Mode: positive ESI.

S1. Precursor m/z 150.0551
peaks = {53.0394: (9, "C4H5+ (loss of C4H3NO2)"), 56.0503: 2, 65.0393: (3, "C5H5+ (loss of C3H3NO2)"), 67.0549: (5, "C5H7+ (loss of C3HNO2)"), 92.0499: (8, "C6H6N+ (loss of C2H2O2)"), 93.0577: 2, 94.0655: (9, "C6H8N+ (loss of C2O2)"), 95.0495: (27, "C6H7O+ (loss of C2HNO)"), 104.0534: 1, 105.0450: 1, 107.0369: (5, "C6H5NO+•"), 109.0524: 2, 110.0602: 11, 122.0603: (3, "C7H8NO+ (loss of CO)"), 135.0316: (4, "C7H5NO2+•"), 136.0393: (4, "C7H6NO2+ (loss of CH2)"), 140.0704: 1, 150.0549: (100, "C8H8NO2+ precursor")}
Annotation: Composition C8H8NO2+; not identified further. Likely class: Benzene and substituted derivatives. (p = 1.00). tR 403 s.

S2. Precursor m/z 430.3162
peaks = {60.0815: (11, "C3H10N+"), 81.0704: (4, "C6H9+"), 85.0290: (84, "C4H5O2+"), 95.0859: (4, "C7H11+"), 287.2213: 7, 430.3160: (100, "C23H44NO6+ precursor")}
Annotation: acylcarnitine; CAR 16:1;O2; C23H43NO6; [M+H]+. Only the carbons, unsaturation and extra oxygens of the chain are known. tR 406 s.

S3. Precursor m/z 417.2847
peaks = {55.0551: (36, "C4H7+"), 57.0707: (23, "C4H9+"), 69.0706: (64, "C5H9+"), 71.0861: (23, "C5H11+"), 81.0705: (7, "C6H9+"), 83.0862: (47, "C6H11+"), 85.0289: (19, "C4H5O2+"), 85.1016: (12, "C6H13+"), 95.0134: (6, "C5H3O2+"), 95.0859: (5, "C7H11+"), 97.1016: (45, "C7H13+"), 111.1171: (22, "C8H15+"), 125.1325: (9, "C9H17+"), 141.0176: 10, 159.0291: (7, "C6H7O5+"), 241.2527: (23, "C16H33O+ (loss of C6H8O6)"), 259.2632: (100, "C16H35O2+ (loss of C6H6O5)"), 417.2805: 9}
Annotation: Best ion formula, uncertain: C22H41O7+. (p = 0.58). tR 409 s.

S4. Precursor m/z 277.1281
peaks = {105.0187: (8, "C3H5O4+ (loss of C9H16O3)"), 129.0182: (13, "C5H5O4+ (loss of C7H16O3)"), 133.0495: (25, "C5H9O4+ (loss of C7H12O3)"), 157.0494: (100, "C7H9O4+ (loss of C5H12O3)"), 203.0912: (13, "C9H15O5+ (loss of C3H6O2)")}
Annotation: [M+H]+, C12H20O7, CCOC(=O)CC(O)(CC(=O)OCC)C(=O)OCC, Triethyl citrate [level 2]. Belongs to Carboxylic acids and derivatives. tR 412 s.

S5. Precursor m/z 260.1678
peaks = {55.0187: (13, "C3H3O+"), 69.0706: (23, "C5H9+ (loss of C8H17NO2S)"), 83.0861: (7, "C6H11+ (loss of C7H15NO2S)"), 98.0605: (22, "C5H8NO+ (loss of C8H18OS)"), 108.0480: (11, "C3H10NOS+ (loss of C10H16O)"), 135.1171: (4, "C10H15+ (loss of C3H11NO2S)"), 153.1273: (15, "C10H17O+ (loss of C3H9NOS)"), 196.1694: (100, "C12H22NO+ (loss of CH4OS)"), 260.1674: (15, "C13H26NO2S+ precursor")}
Annotation: Ion C13H26NO2S+, likely [M+H]+ of C13H25NO2S; structure open. (p = 0.97). tR 413 s.

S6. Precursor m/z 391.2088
peaks = {193.0831: 11, 221.1146: (100, "C11H18NaO3+ (loss of C9H14O3)"), 391.2091: (42, "C20H32NaO6+ precursor")}
Annotation: Composition C20H32NaO6+; not identified further. Likely class: Carboxylic acids and derivatives. (p = 0.99). tR 416 s.

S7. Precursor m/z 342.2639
peaks = {60.0816: (10, "C3H10N+"), 85.0290: (100, "C4H5O2+"), 342.2635: (72, "C19H36NO4+ precursor")}
Annotation: acylcarnitine; CAR 12:1; C19H35NO4; [M+H]+. The chain is known only by its carbons and double bonds. tR 430 s.

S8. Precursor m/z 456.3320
peaks = {60.0816: (13, "C3H10N+"), 67.0550: (5, "C5H7+"), 69.0706: (3, "C5H9+"), 79.0548: (3, "C6H7+"), 81.0705: (5, "C6H9+"), 83.0862: (3, "C6H11+"), 85.0290: (62, "C4H5O2+"), 93.0704: (4, "C7H9+"), 95.0860: (5, "C7H11+"), 107.0859: (4, "C8H11+"), 121.1014: (7, "C9H13+"), 135.1169: (6, "C10H15+"), 144.1018: (4, "C7H14NO2+"), 277.2163: (4, "C18H29O2+ (loss of C7H17NO4)"), 456.3315: (100, "C25H46NO6+ precursor")}
Annotation: acylcarnitine; CAR 18:2;O2; C25H45NO6; [M+H]+. tR 434 s.

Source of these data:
Organism or sample type: Homo sapiens
Study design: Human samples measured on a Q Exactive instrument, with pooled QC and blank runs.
Method: Q Exactive
Dataset: data grenoble-08-06-2020-blabla
Keywords: chu
MassIVE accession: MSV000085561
